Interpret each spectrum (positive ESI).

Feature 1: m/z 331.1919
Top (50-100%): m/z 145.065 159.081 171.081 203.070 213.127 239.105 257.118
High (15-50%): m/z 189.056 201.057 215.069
Ion formula C20H27O4+; adduct and structure open. (p = 0.99). It comes off at 9.2 min.
Chance of each structure for C20H28O5 [M+H-H2O]+: CC(=CCCC(C)C1c2cc(C(=O)O)cc(O)c2C(C)CC1O)CO (in silico): 0.14 | none of these: 0.86

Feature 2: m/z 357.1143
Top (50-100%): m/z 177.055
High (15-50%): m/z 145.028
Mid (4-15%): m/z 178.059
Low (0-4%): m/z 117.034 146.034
Ion C16H21O9+, likely [M+H]+ of C16H20O9; structure open. Class: Cinnamic acids and derivatives. (p = 0.99). It comes off at 4.4 min.
Chance of each structure for C16H20O9 [M+H]+: Feruloyl Hexoside, COc1cc(C=CC(=O)OC2OC(CO)C(O)C(O)C2O)ccc1O: 0.20 | HY-N2723, COc1cc(C=CC(=O)OCC2OC(O)C(O)C(O)C2O)ccc1O: 0.08 | none of these: 0.72

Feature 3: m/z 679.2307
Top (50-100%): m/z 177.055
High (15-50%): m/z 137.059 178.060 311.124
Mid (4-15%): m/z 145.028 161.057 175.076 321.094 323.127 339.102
Fragments: 311.124 C19H19O4+, 177.055 C10H9O3+. Ion formula C36H39O13+; adduct and structure open. (p = 0.98). It comes off at 8.4 min.

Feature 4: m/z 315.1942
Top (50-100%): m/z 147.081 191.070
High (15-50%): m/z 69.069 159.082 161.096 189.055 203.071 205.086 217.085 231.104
Ion formula C20H27O3+; adduct and structure open. Class: Prenol lipids. (p = 0.96). It comes off at 15.4 min.
Chance of each structure for C20H28O4 [M+H-H2O]+: CC(C)=CCCC(C)C1c2cc(C(=O)O)cc(O)c2C(C)CC1O: 0.08 | C=C(C)C(O)CCC(C)C1CCC(C)c2c(O)cc(C(=O)O)cc21: 0.08 | 8,17-dihydroxyserrulat-14-en-19-oic acid, CC(=CCCC(C)C1CCC(C)c2c(O)cc(C(=O)O)cc21)CO: 0.05 | none of these: 0.79

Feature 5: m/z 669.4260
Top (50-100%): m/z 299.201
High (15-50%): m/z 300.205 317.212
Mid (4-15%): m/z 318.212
Ion formula C40H61O8+; adduct and structure open. (p = 0.96). It comes off at 12.2 min.

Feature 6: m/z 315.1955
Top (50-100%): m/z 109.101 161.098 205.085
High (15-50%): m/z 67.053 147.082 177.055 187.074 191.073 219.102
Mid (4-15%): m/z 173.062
Ion formula C20H27O3+; adduct and structure open. Class: Prenol lipids. (p = 1.00). It comes off at 17.4 min.
Chance of each structure for C20H28O4 [M+H-H2O]+: C=C(C)C(O)CCC(C)C1CCC(C)c2c(O)cc(C(=O)O)cc21: 0.09 | 8,17-dihydroxyserrulat-14-en-19-oic acid, CC(=CCCC(C)C1CCC(C)c2c(O)cc(C(=O)O)cc21)CO: 0.07 | none of these: 0.84

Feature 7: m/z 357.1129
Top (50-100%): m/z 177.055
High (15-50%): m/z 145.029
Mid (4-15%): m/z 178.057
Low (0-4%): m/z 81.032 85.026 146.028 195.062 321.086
Ion C16H21O9+, likely [M+H]+ of C16H20O9; structure open. Class: Cinnamic acids and derivatives. (p = 0.99). It comes off at 4.0 min.
Chance of each structure for C16H20O9 [M+H]+: Feruloyl Hexoside, COc1cc(C=CC(=O)OC2OC(CO)C(O)C(O)C2O)ccc1O: 0.20 | HY-N2723, COc1cc(C=CC(=O)OCC2OC(O)C(O)C(O)C2O)ccc1O: 0.08 | none of these: 0.72

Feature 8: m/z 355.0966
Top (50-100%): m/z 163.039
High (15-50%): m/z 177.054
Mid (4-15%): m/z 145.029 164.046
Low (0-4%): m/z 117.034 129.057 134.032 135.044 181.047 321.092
[M+H]+ of C16H18O9: Chlorogenic Acid, O=C(C=Cc1ccc(O)c(O)c1)OC1CC(O)(C(=O)O)CC(O)C1O, or an isomer much like it. Class: Cinnamic acids and derivatives. (p = 0.94). It comes off at 2.7 min.
Chance of each structure for C16H18O9 [M+H]+: Chlorogenic Acid, O=C(C=Cc1ccc(O)c(O)c1)OC1CC(O)(C(=O)O)CC(O)C1O: 0.42 | Cryptochlorogenic acid, O=C(C=Cc1ccc(O)c(O)c1)OC1C(O)CC(O)(C(=O)O)CC1O: 0.04 | none of these: 0.54

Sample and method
Source: Eremophila mitchellii
MS platform: micrOTOF-Q II
Study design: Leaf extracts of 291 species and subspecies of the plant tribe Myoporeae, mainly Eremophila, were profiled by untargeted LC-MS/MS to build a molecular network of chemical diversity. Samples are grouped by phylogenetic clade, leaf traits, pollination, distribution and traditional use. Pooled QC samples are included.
Sample metadata: material: leaf extract; phylogenetic clade: h; setting: widespread
Dataset: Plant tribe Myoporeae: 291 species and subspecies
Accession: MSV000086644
